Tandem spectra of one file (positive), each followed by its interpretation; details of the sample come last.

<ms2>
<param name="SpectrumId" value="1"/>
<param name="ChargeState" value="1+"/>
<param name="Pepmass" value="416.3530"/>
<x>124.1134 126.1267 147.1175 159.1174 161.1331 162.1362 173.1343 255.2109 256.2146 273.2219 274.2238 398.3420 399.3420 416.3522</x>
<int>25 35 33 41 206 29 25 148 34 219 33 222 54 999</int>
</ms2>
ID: Tentative: Tomatidine (C27H45NO2, [M+H]+), CC1CCC2(NC1)OC1CC3C4CCC5CC(O)CCC5(C)C4CCC3(C)C1C2C, or a close isomer. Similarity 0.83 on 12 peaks. Observed at 339 s.

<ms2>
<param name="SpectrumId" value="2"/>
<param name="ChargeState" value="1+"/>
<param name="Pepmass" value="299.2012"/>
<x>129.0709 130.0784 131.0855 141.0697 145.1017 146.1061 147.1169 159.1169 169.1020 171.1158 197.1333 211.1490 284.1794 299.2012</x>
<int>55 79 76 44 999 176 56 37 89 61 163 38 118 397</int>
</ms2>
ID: Ion formula C20H27O2+; adduct and structure open. Observed at 376 s.
Chance of each structure: CC(C)(O)c1ccc2c(c1)CCC1C(C)(C(=O)O)CCCC21C as [M+H-H2O]+ 30% | C=C(C)c1ccc2c(c1)CCC1C(C)(C(=O)O)CCCC21C as [M+H]+ 14% | CC(C)c1ccc2c(c1)C(O)CC1C(C)(C(=O)O)CCCC21C as [M+H-H2O]+ 5% | C=CCc1ccc2c(c1)CCC1C(C)(C(=O)O)CCCC21C as [M+H]+ 5% | none of these 46%

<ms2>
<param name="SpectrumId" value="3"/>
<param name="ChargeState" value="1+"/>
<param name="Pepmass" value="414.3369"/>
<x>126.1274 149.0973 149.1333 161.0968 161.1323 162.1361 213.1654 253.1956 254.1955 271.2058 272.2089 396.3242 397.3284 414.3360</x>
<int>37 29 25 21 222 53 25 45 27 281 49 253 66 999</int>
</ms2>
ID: Formula C27H43NO2, ion [M+H]+. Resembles Solasodine (CC1CCC2(NC1)OC1CC3C4CC=C5CC(O)CCC5(C)C4CCC3(C)C1C2C) but not peak for peak; possibly an isomer. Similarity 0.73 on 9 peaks. Observed at 349 s.

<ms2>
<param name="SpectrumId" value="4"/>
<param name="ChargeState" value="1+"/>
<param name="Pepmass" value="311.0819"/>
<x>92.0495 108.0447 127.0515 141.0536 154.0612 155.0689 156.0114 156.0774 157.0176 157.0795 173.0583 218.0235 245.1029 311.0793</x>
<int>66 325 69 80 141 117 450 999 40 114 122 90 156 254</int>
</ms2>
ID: Sulfadimethoxine, COc1cc(NS(=O)(=O)c2ccc(N)cc2)nc(OC)n1 or a close isomer (C12H14N4O4S, [M+H]+). Observed at 260 s.
Chance of each structure for C12H14N4O4S [M+H]+: Sulfadimethoxine, COc1cc(NS(=O)(=O)c2ccc(N)cc2)nc(OC)n1 39% | sulphamoprine, COc1cc(OC)nc(NS(=O)(=O)c2ccc(N)cc2)n1 9% | Sulfadoxine, COc1ncnc(NS(=O)(=O)c2ccc(N)cc2)c1OC 5% | none of these 47%

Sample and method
Organism listed for the study: Homo sapiens
Instrument: maXis
Sample metadata: health: no asthma; material: child mattress dust
Project: Mattress Dust
Tags: asthma
